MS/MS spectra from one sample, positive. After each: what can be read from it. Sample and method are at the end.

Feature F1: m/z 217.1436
SMALL PEAKS [<10%]: 95.086 [C7H11+ loss of C4H10O4], 125.096 [C8H13O+ loss of C3H8O3], 127.075 [C7H11O2+ loss of C4H10O2], 149.096 [C10H13O+ loss of CH8O3]
MID-SIZE PEAKS [10-30%]: 83.049 [C5H7O+ loss of C6H14O3], 97.029 [C5H5O2+ loss of C6H16O2], 99.044 [C5H7O2+ loss of C6H14O2], 107.086 [C8H11+ loss of C3H10O4], 139.112 [C9H15O+ loss of C2H6O3], 164.115, 167.107 [C10H15O2+ loss of CH6O2], 175.075, 182.126, 199.096
BIG PEAKS [>30%]: 85.029 [C4H5O2+ loss of C7H16O2], 111.044 [C6H7O2+ loss of C5H14O2], 115.039 [C5H7O3+ loss of C6H14O], 117.055 [C5H9O3+ loss of C6H12O], 121.101 [C9H13+ loss of C2H8O4], 129.055 [C6H9O3+ loss of C5H12O], 185.117 [C10H17O3+ loss of CH4O], 199.133 [C11H19O3+ loss of H2O]
ID: Ion C11H21O4+, likely [M+H]+ of C11H20O4; structure open. Eluted at 6.1 min.

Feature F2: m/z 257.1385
SMALL PEAKS [<10%]: 75.044, 85.028, 95.049 [C6H7O+ loss of C7H14O4], 107.086, 109.029, 109.101, 115.039, 123.044 [C7H7O2+ loss of C6H14O3], 123.117, 127.039, 133.101 [C10H13+ loss of C3H8O5], 161.096 [C11H13O+ loss of C2H8O4], 165.091 [C10H13O2+ loss of C3H8O3], 225.112 [C12H17O4+ loss of CH4O]
MID-SIZE PEAKS [10-30%]: 119.086 [C9H11+ loss of C4H10O5], 137.096 [C9H13O+ loss of C4H8O4], 151.112 [C10H15O+ loss of C3H6O4], 239.128 [C13H19O4+ loss of H2O]
BIG PEAKS [>30%]: 151.039, 179.107 [C11H15O2+ loss of C2H6O3], 183.065 [C9H11O4+ loss of C4H10O], 207.102 [C12H15O3+ loss of CH6O2]
ID: Ion C13H21O5+, likely [M+H]+ of C13H20O5; structure open. Eluted at 6.2 min.

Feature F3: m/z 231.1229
SMALL PEAKS [<10%]: 79.054, 83.086, 95.086, 99.080, 107.086, 115.039, 121.065 [C8H9O+ loss of C3H10O4], 121.101, 135.117, 149.060, 153.091, 157.086, 163.112, 171.102 [C9H15O3+ loss of C2H4O2], 181.122, 185.081 [C9H13O4+ loss of C2H6O], 199.096 [C10H15O4+ loss of CH4O]
MID-SIZE PEAKS [10-30%]: 93.070 [C7H9+ loss of C4H10O5], 111.080 [C7H11O+ loss of C4H8O4]
BIG PEAKS [>30%]: 139.075 [C8H11O2+ loss of C3H8O3], 167.070 [C9H11O3+ loss of C2H8O2]
ID: Ion C11H19O5+, likely [M+H]+ of C11H18O5; structure open. Eluted at 6.2 min.
Chance of each structure for C11H18O5 [M+H]+: dimethyl 4-oxononanedioate, COC(=O)CCCCC(=O)CCC(=O)OC (0.18) | other (0.82)

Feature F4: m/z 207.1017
MID-SIZE PEAKS [10-30%]: 85.029 [C4H5O2+ loss of C8H10O], 95.049 [C6H7O+ loss of C6H8O2], 95.086 [C7H11+ loss of C5H4O3], 105.070 [C8H9+ loss of C4H6O3], 107.086 [C8H11+ loss of C4H4O3], 109.101 [C8H13+ loss of C4H2O3], 123.080 [C8H11O+ loss of C4H4O2], 123.117 [C9H15+ loss of C3O3], 147.080 [C10H11O+ loss of C2H4O2], 147.117, 149.096 [C10H13O+ loss of C2H2O2], 151.039 [C8H7O3+ loss of C4H8], 165.091 [C10H13O2+ loss of C2H2O], 189.091 [C12H13O2+ loss of H2O], 189.128
BIG PEAKS [>30%]: 119.086 [C9H11+ loss of C3H4O3], 133.101 [C10H13+ loss of C2H2O3], 137.096 [C9H13O+ loss of C3H2O2], 151.112 [C10H15O+ loss of C2O2], 161.096 [C11H13O+ loss of CH2O2], 179.107 [C11H15O2+ loss of CO], 207.102 [C12H15O3+ (precursor)]
ID: Composition C12H15O3+; not identified further. May be an in-source fragment of F2. Eluted at 6.2 min.

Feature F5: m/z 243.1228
SMALL PEAKS [<10%]: 83.049, 95.086, 99.044, 109.065, 109.101, 111.080, 115.039, 119.086, 123.080, 127.039, 127.075, 137.096, 147.080, 151.075, 169.086, 183.102, 243.121 [C12H19O5+ (precursor)]
MID-SIZE PEAKS [10-30%]: 211.097 [C11H15O4+ loss of CH4O], 225.112 [C12H17O4+ loss of H2O]
BIG PEAKS [>30%]: 165.091 [C10H13O2+ loss of C2H6O3], 193.086 [C11H13O3+ loss of CH6O2]
ID: Ion C12H19O5+, likely [M+H]+ of C12H18O5; structure open. Eluted at 6.4 min.

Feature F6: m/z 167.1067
SMALL PEAKS [<10%]: 79.054 [C6H7+ loss of C4H8O2], 83.049 [C5H7O+ loss of C5H8O], 91.054 [C7H7+ loss of C3H8O2], 97.065 [C6H9O+ loss of C4H6O], 105.070 [C8H9+ loss of C2H6O2], 109.065 [C7H9O+ loss of C3H6O], 123.080 [C8H11O+ loss of C2H4O], 125.060 [C7H9O2+ loss of C3H6], 135.080 [C9H11O+ loss of CH4O], 139.112 [C9H15O+ loss of CO], 149.133, 152.083
MID-SIZE PEAKS [10-30%]: 84.960, 93.070 [C7H9+ loss of C3H6O2], 111.044 [C6H7O2+ loss of C4H8], 111.080 [C7H11O+ loss of C3H4O], 121.101 [C9H13+ loss of CH2O2], 125.096 [C8H13O+ loss of C2H2O], 149.096 [C10H13O+ loss of H2O]
BIG PEAKS [>30%]: 99.044 [C5H7O2+ loss of C5H8], 107.086 [C8H11+ loss of C2H4O2], 167.107 [C10H15O2+ (precursor)]
ID: Composition C10H15O2+; not identified further. Possibly formed in the source. Eluted at 6.4 min.

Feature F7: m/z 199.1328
SMALL PEAKS [<10%]: 125.060 [C7H9O2+ loss of C4H10O]
MID-SIZE PEAKS [10-30%]: 87.044 [C4H7O2+ loss of C7H12O], 93.070 [C7H9+ loss of C4H10O3], 95.086 [C7H11+ loss of C4H8O3], 97.065 [C6H9O+ loss of C5H10O2], 99.044 [C5H7O2+ loss of C6H12O], 111.081 [C7H11O+ loss of C4H8O2], 113.096 [C7H13O+ loss of C4H6O2], 121.101 [C9H13+ loss of C2H6O3], 125.096 [C8H13O+ loss of C3H6O2], 135.117 [C10H15+ loss of CH2O2 + H2O], 139.112 [C9H15O+ loss of C2H4O2], 149.096 [C10H13O+ loss of CH6O2], 153.128 [C10H17O+ loss of CH2O2], 167.070, 181.122 [C11H17O2+ loss of H2O], 199.133 [C11H19O3+ (precursor)]
BIG PEAKS [>30%]: 83.049 [C5H7O+ loss of C6H12O2], 107.086 [C8H11+ loss of C3H8O3], 115.039 [C5H7O3+ loss of C6H12], 139.075 [C8H11O2+ loss of C3H8O], 167.107 [C10H15O2+ loss of CH4O]
ID: Composition C11H19O3+; not identified further. Eluted at 6.5 min.

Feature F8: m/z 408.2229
SMALL PEAKS [<10%]: 83.049 [C5H7O+], 95.086, 123.080, 141.091, 147.065, 169.086 [C9H13O3+], 227.127, 313.144, 327.160, 345.171, 355.155, 359.151, 391.177
MID-SIZE PEAKS [10-30%]: 101.060 [C5H9O2+], 111.044 [C6H7O2+], 129.055 [C6H9O3+], 245.138 [C12H21O5+ loss of C6H13NO4], 373.188
BIG PEAKS [>30%]: 187.097 [C9H15O4+]
ID: Ion C18H34NO9+, likely [M+NH4]+ of C18H30O9; structure open. Class: Carboxylic acids and derivatives. Eluted at 6.6 min.
Chance of each structure for C18H30O9 [M+NH4]+: CC(COC(=O)CCCCC(=O)O)OCC(C)OC(=O)CCCCC(=O)O (0.19) | CC(COCC(C)OC(=O)CCCCC(=O)O)OC(=O)CCCCC(=O)O (in silico) (0.08) | other (0.73)

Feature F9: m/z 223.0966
SMALL PEAKS [<10%]: 85.029 [C4H5O2+ loss of C8H10O2], 111.081 [C7H11O+ loss of C5H4O3], 131.086 [C10H11+ loss of C2H4O4], 139.075 [C8H11O2+ loss of C4H4O2], 149.060 [C9H9O2+ loss of C3H6O2], 163.112, 181.086 [C10H13O3+ loss of C2H2O]
MID-SIZE PEAKS [10-30%]: 101.023 [C4H5O3+ loss of C8H10O], 107.086 [C8H11+ loss of C4H4O4], 121.101 [C9H13+ loss of C3H2O4], 123.080 [C8H11O+ loss of C4H4O3], 135.081 [C9H11O+ loss of C3H4O3], 149.096 [C10H13O+ loss of C2H2O3], 153.091 [C9H13O2+ loss of C3H2O2], 159.081 [C11H11O+ loss of CH2O2 + H2O], 163.076 [C10H11O2+ loss of C2H4O2], 167.034 [C8H7O4+ loss of C4H8], 195.102 [C11H15O3+ loss of CO], 205.086 [C12H13O3+ loss of H2O], 205.122
BIG PEAKS [>30%]: 177.091 [C11H13O2+ loss of CH2O2], 223.096 [C12H15O4+ (precursor)]
ID: Composition C12H15O4+; not identified further. Eluted at 6.7 min.

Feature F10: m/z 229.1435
SMALL PEAKS [<10%]: 85.065 [C5H9O+ loss of C7H12O3], 93.070 [C7H9+ loss of C5H12O4], 95.086 [C7H11+ loss of C5H10O4], 107.086 [C8H11+ loss of C4H10O4], 109.065 [C7H9O+ loss of C5H12O3], 133.101 [C10H13+ loss of C2H8O4], 137.096
MID-SIZE PEAKS [10-30%]: 81.070 [C6H9+ loss of C6H12O4], 91.054 [C7H7+ loss of C5H14O4], 97.065 [C6H9O+ loss of C6H12O3], 105.070 [C8H9+ loss of C4H12O4], 119.086 [C9H11+ loss of C3H10O4], 121.101 [C9H13+ loss of C3H8O4], 123.117 [C9H15+ loss of C3H6O4], 127.075 [C7H11O2+ loss of C5H10O2], 157.101 [C12H13+ loss of H8O4], 175.112 [C12H15O+ loss of 3 H2O], 193.122 [C12H17O2+ loss of 2 H2O], 211.133
BIG PEAKS [>30%]: 147.117 [C11H15+ loss of CH6O4], 165.128 [C11H17O+ loss of CH2O2 + H2O], 229.144 [C12H21O4+ (precursor)]
ID: Tentative: FA 12:2;O2 (C12H20O4, [M+H]+). Class: fatty acid. Eluted at 6.8 min.

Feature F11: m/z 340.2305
SMALL PEAKS [<10%]: 105.070 [C8H9+], 134.073, 145.101 [C11H13+ loss of C8H21NO2S], 167.053 [C9H11OS+ loss of C10H23NO], 231.138, 245.118, 259.133, 259.170, 287.164, 291.123, 323.186
MID-SIZE PEAKS [10-30%]: 133.065 [C9H9O+], 151.076 [C9H11O2+ loss of C10H23NS], 165.037 [C9H9OS+ loss of C10H25NO], 179.053 [C10H11OS+ loss of C9H23NO], 187.148 [C14H19+ loss of C5H15NO2S], 277.164, 305.139, 305.175, 323.149
BIG PEAKS [>30%]: 135.081 [C9H11O+], 295.173 [C17H27O2S+ loss of C2H7N]
ID: Composition C19H34NO2S+; not identified further. Eluted at 6.9 min.

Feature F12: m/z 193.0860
SMALL PEAKS [<10%]: 79.054, 81.070 [C6H9+ loss of C5H4O3], 91.054, 93.070 [C7H9+ loss of C4H4O3], 95.049, 95.086 [C7H11+ loss of C4H2O3], 105.070 [C8H9+ loss of C3H4O3], 107.086 [C8H11+ loss of C3H2O3], 109.065, 119.086 [C9H11+ loss of C2H2O3], 123.081 [C8H11O+ loss of C3H2O2], 133.101, 135.117, 147.081 [C10H11O+ loss of CH2O2], 147.117, 151.112, 175.112, 175.148
MID-SIZE PEAKS [10-30%]: 193.086 [C11H13O3+ (precursor)]
BIG PEAKS [>30%]: 109.101 [C8H13+ loss of C3O3], 137.096 [C9H13O+ loss of C2O2], 165.091 [C10H13O2+ loss of CO]
ID: Composition C11H13O3+; not identified further. Eluted at 7.0 min.

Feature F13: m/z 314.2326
SMALL PEAKS [<10%]: 107.086, 135.117 [C10H15+ loss of C7H17NO4], 144.102, 153.127 [C10H17O+ loss of C7H15NO3], 177.091, 191.107, 219.102, 233.154 [C15H21O2+ loss of C2H11NO2], 237.113, 251.128, 251.165, 261.149, 265.108, 265.142, 279.123, 297.133, 297.169
MID-SIZE PEAKS [10-30%]: 99.044 [C5H7O2+], 255.159 [C14H23O4+ loss of C3H9N], 279.159
BIG PEAKS [>30%]: 85.029 [C4H5O2+], 314.233 [C17H32NO4+ (precursor)]
ID: Lipid: CAR 10:1 (C17H31NO4, [M+H]+). The chain is known only by its carbons and double bonds. Eluted at 7.0 min.

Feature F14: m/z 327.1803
SMALL PEAKS [<10%]: 97.065 [C6H9O+], 133.101 [C10H13+ loss of C7H14O6], 147.081 [C10H11O+ loss of C7H16O5], 153.091 [C9H13O2+ loss of C8H14O4], 163.076 [C10H11O2+ loss of C7H16O4], 165.055 [C9H9O3+ loss of C8H18O3], 165.091 [C10H13O2+ loss of C7H14O4], 175.076 [C11H11O2+ loss of C6H16O4], 179.107 [C11H15O2+ loss of C6H12O4], 263.164 [C16H23O3+ loss of CH2O2 + H2O]
MID-SIZE PEAKS [10-30%]: 137.060 [C8H9O2+ loss of C9H18O4], 161.096 [C11H13O+ loss of C6H14O5], 217.086, 225.112 [C12H17O4+ loss of C5H10O2], 291.160 [C17H23O4+ loss of 2 H2O], 309.170 [C17H25O5+ loss of H2O]
BIG PEAKS [>30%]: 189.091, 207.102 [C12H15O3+ loss of C5H12O3], 235.097, 253.107 [C13H17O5+ loss of C4H10O], 271.118 [C13H19O6+ loss of C4H8], 327.181 [C17H27O6+ (precursor)]
ID: Ion C17H27O6+, likely [M+H]+ of C17H26O6; structure open. Eluted at 7.0 min.

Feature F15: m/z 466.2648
SMALL PEAKS [<10%]: 83.049 [C5H7O+], 87.044 [C4H7O2+], 95.086, 123.081, 147.065, 155.070 [C8H11O3+], 227.127 [C12H19O4+], 371.148, 385.205, 413.195, 417.147, 431.170, 449.163, 449.218
MID-SIZE PEAKS [10-30%]: 101.060 [C5H9O2+], 129.055 [C6H9O3+], 169.086 [C9H13O3+], 373.187 [C18H29O8+ loss of C3H11NO2]
BIG PEAKS [>30%]: 111.044 [C6H7O2+], 187.097 [C9H15O4+], 245.138 [C12H21O5+], 431.229 [C21H35O9+ loss of H2O + NH3]
ID: Ion C21H40NO10+, likely [M+NH4]+ of C21H36O10; structure open. Eluted at 7.1 min.

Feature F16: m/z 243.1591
SMALL PEAKS [<10%]: 81.070 [C6H9+ loss of C7H14O4], 95.086 [C7H11+ loss of C6H12O4], 109.101, 113.096 [C7H13O+ loss of C6H10O3], 133.101 [C10H13+ loss of C3H10O4], 147.117 [C11H15+ loss of C2H8O4], 161.133, 175.112, 193.122 [C12H17O2+ loss of CH6O2], 207.138 [C13H19O2+ loss of 2 H2O], 211.097, 211.133 [C12H19O3+ loss of CH4O]
MID-SIZE PEAKS [10-30%]: 83.049 [C5H7O+ loss of C8H16O3], 97.065 [C6H9O+ loss of C7H14O3], 183.138 [C11H19O2+ loss of C2H4O2], 187.097 [C9H15O4+ loss of C4H8], 197.154 [C12H21O2+ loss of CH2O2], 225.148 [C13H21O3+ loss of H2O]
BIG PEAKS [>30%]: 85.029 [C4H5O2+ loss of C9H18O2], 127.075 [C7H11O2+ loss of C6H12O2], 141.091 [C8H13O2+ loss of C5H10O2], 169.086 [C9H13O3+ loss of C4H10O]
ID: Ion C13H23O4+, likely [M+H]+ of C13H22O4; structure open. Eluted at 7.3 min.

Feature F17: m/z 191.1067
SMALL PEAKS [<10%]: 89.060, 91.054, 93.070, 105.070, 105.963, 107.086, 109.102, 117.070, 119.086, 121.101, 131.086, 135.080, 135.117, 145.101 [C11H13+ loss of CH2O2], 149.132, 163.075, 163.112, 173.132
MID-SIZE PEAKS [10-30%]: 149.096 [C10H13O+ loss of C2H2O]
BIG PEAKS [>30%]: 173.096 [C12H13O+ loss of H2O], 191.107 [C12H15O2+ (precursor)]
ID: Composition C12H15O2+; not identified further. Eluted at 7.4 min.

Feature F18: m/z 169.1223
SMALL PEAKS [<10%]: 79.054, 85.029, 91.054, 93.070 [C7H9+ loss of C3H8O2], 95.049, 95.086 [C7H11+ loss of C3H6O2], 105.070 [C8H9+ loss of C2H8O2], 109.065 [C7H9O+ loss of C3H8O], 111.081, 113.060 [C6H9O2+ loss of C4H8], 123.081, 137.060, 141.091, 169.122 [C10H17O2+ (precursor)]
MID-SIZE PEAKS [10-30%]: 81.070 [C6H9+ loss of C4H8O2], 87.081 [C5H11O+ loss of C5H6O], 107.086 [C8H11+ loss of C2H6O2], 109.101 [C8H13+ loss of C2H4O2], 123.117 [C9H15+ loss of CH2O2], 133.101 [C10H13+ loss of 2 H2O], 151.112 [C10H15O+ loss of H2O]
BIG PEAKS [>30%]: 83.049 [C5H7O+ loss of C5H10O]
ID: Composition C10H17O2+; not identified further. Eluted at 7.5 min.

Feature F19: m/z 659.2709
SMALL PEAKS [<10%]: 75.044 [C3H7O2+], 93.055 [C3H9O3+], 199.123, 206.082, 224.092 [C11H14NO4+], 237.102, 251.082, 299.139, 325.119, 343.129, 356.140, 448.185, 493.186, 549.213, 567.225, 641.260
MID-SIZE PEAKS [10-30%]: 150.055 [C8H8NO2+], 317.150 [C17H21N2O4+], 475.177 [C28H27O7+ loss of C7H12N4O2]
BIG PEAKS [>30%]: 106.065 [C7H8N+], 132.044 [C8H6NO+], 225.102 [C14H13N2O+]
ID: Ion C35H39N4O9+, likely [M+H]+ of C35H38N4O9; structure open. Class: Benzene and substituted derivatives. Eluted at 7.5 min.
Chance of each structure for C35H38N4O9 [M+H]+: O=C(Nc1ccc(Cc2ccc(NC(=O)OCC(O)CO)cc2)cc1)Nc1ccc(Cc2ccc(NC(=O)OCC(O)CO)cc2)cc1 (in silico) (0.20) | other (0.80)

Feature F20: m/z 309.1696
MID-SIZE PEAKS [10-30%]: 107.086 [C8H11+], 119.086 [C9H11+ loss of C8H14O5], 123.080 [C8H11O+ loss of C9H14O4], 133.101 [C10H13+ loss of C7H12O5], 135.080 [C9H11O+ loss of C8H14O4], 147.080 [C10H11O+ loss of C7H14O4], 161.096 [C11H13O+ loss of C6H12O4], 165.091 [C10H13O2+ loss of C7H12O3], 179.107 [C11H15O2+ loss of C6H10O3], 189.091 [C12H13O2+ loss of C5H12O3], 203.143 [C14H19O+ loss of C3H6O4], 207.102 [C12H15O3+ loss of C5H10O2], 231.138 [C15H19O2+ loss of C2H6O3], 245.154 [C16H21O2+ loss of CH2O2 + H2O], 249.112, 259.133, 263.164 [C16H23O3+ loss of CH2O2], 273.149 [C17H21O3+ loss of 2 H2O], 277.143
BIG PEAKS [>30%]: 249.149 [C15H21O3+ loss of C2H4O2], 291.159 [C17H23O4+ loss of H2O], 309.169 [C17H25O5+ (precursor)]
ID: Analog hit: artemisinin | CC1CCC2C(C)C(=O)OC3OC4(C)CCC1C32OO4 | [M+H-H2O]+ | delta +44.0262 | +C2H4O. That gives C17H25O5+. The link is tentative. Eluted at 7.5 min.

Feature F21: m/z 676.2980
SMALL PEAKS [<10%]: 75.044 [C3H7O2+], 93.055 [C3H9O3+], 199.123, 206.081, 224.092 [C11H14NO4+], 243.113, 299.139, 343.129, 475.177, 493.187 [C28H29O8+ loss of C7H13N5O], 541.246, 549.212, 641.261 [C35H37N4O8+ loss of H2O + NH3], 659.273
MID-SIZE PEAKS [10-30%]: 150.055 [C8H8NO2+], 317.150 [C17H21N2O4+], 567.224 [C32H31N4O6+ loss of C3H11NO3]
BIG PEAKS [>30%]: 106.065 [C7H8N+], 132.044 [C8H6NO+], 225.102 [C14H13N2O+]
ID: Ion C35H42N5O9+, likely [M+NH4]+ of C35H38N4O9; structure open. Class: Benzene and substituted derivatives. Eluted at 7.6 min.
Chance of each structure for C35H38N4O9 [M+NH4]+: O=C(Nc1ccc(Cc2ccc(NC(=O)OCC(O)CO)cc2)cc1)Nc1ccc(Cc2ccc(NC(=O)OCC(O)CO)cc2)cc1 (in silico) (0.20) | other (0.80)

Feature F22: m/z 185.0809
SMALL PEAKS [<10%]: 79.054 [C6H7+ loss of C3H6O4], 81.070 [C6H9+ loss of C3H4O4], 83.086 [C6H11+ loss of C3H2O4], 85.065 [C5H9O+ loss of C4H4O3], 93.070 [C7H9+ loss of C2H4O4], 97.065 [C6H9O+ loss of C3H4O3], 97.101 [C7H13+ loss of C2O4], 99.080 [C6H11O+ loss of C3H2O3], 107.086 [C8H11+ loss of CH2O4], 111.080 [C7H11O+ loss of C2H2O3], 114.956, 117.980, 121.065 [C8H9O+ loss of CH2O2 + H2O], 121.101, 123.117, 125.023 [C6H5O3+ loss of C3H8O], 125.096, 149.133, 167.143
MID-SIZE PEAKS [10-30%]: 95.086 [C7H11+ loss of C2H2O4], 109.101
BIG PEAKS [>30%]: 185.081 [C9H13O4+ (precursor)]
ID: Ion C9H13O4+, likely [M+H]+ of C9H12O4; structure open. Eluted at 7.7 min.

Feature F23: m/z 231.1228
SMALL PEAKS [<10%]: 85.065, 87.044, 127.075, 129.055 [C6H9O3+ loss of C5H10O2], 171.102 [C9H15O3+ loss of C2H4O2]
MID-SIZE PEAKS [10-30%]: 103.075 [C5H11O2+ loss of C6H8O3], 115.039 [C5H7O3+ loss of C6H12O2]
BIG PEAKS [>30%]: 97.029 [C5H5O2+ loss of C6H14O3], 199.097 [C10H15O4+ loss of CH4O]
ID: Ion C11H19O5+, likely [M+H]+ of C11H18O5; structure open. Eluted at 7.8 min.

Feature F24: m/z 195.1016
SMALL PEAKS [<10%]: 91.054 [C7H7+ loss of C4H8O3], 93.070 [C7H9+ loss of C4H6O3], 105.070 [C8H9+ loss of C3H6O3], 107.086 [C8H11+ loss of C3H4O3], 109.065 [C7H9O+ loss of C4H6O2], 111.081, 117.070 [C9H9+ loss of C2H6O3], 119.086 [C9H11+ loss of C2H4O3], 121.065 [C8H9O+ loss of C3H6O2], 131.086 [C10H11+ loss of CH2O2 + H2O], 137.060, 153.091 [C9H13O2+ loss of C2H2O], 155.071, 159.081 [C11H11O+ loss of 2 H2O], 162.068, 163.076, 167.107 [C10H15O2+ loss of CO]
MID-SIZE PEAKS [10-30%]: 121.101 [C9H13+ loss of C2H2O3], 135.081 [C9H11O+ loss of C2H4O2], 177.091 [C11H13O2+ loss of H2O], 195.102 [C11H15O3+ (precursor)]
BIG PEAKS [>30%]: 149.096 [C10H13O+ loss of CH2O2]
ID: Level 3: related to the [M+H]+ ion of Terrecyclic Acid, C=C1C(=O)CC2C3CCC(C(=O)O)C12CC3(C)C, with -C4H6 (-54.0470 Da). Likely C11H14O3, observed as [M+H]+. The scaffold is a hypothesis. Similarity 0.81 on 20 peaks. Eluted at 7.8 min.

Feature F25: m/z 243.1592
SMALL PEAKS [<10%]: 79.054, 81.070, 95.086, 97.065, 107.086, 109.065, 109.101, 111.081, 119.086, 121.101, 127.075 [C7H11O2+ loss of C6H12O2], 133.101, 147.117, 165.128 [C11H17O+ loss of C2H6O3], 166.099, 175.112, 225.148
MID-SIZE PEAKS [10-30%]: 153.091 [C9H13O2+ loss of C4H10O2], 193.122 [C12H17O2+ loss of CH6O2], 211.133 [C12H19O3+ loss of CH4O], 243.159 [C13H23O4+ (precursor)]
BIG PEAKS [>30%]: 181.122 [C11H17O2+ loss of C2H6O2]
ID: Ion C13H23O4+, likely [M+H]+ of C13H22O4; structure open. Eluted at 7.9 min.

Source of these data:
Source given for the study: Ocean Environmental Samples
MS platform: Q Exactive
Sample: method: Q Exactive LC-MS
Study: 220420 PlumesBlooms EnvMetabOrbi
Tags: Ocean
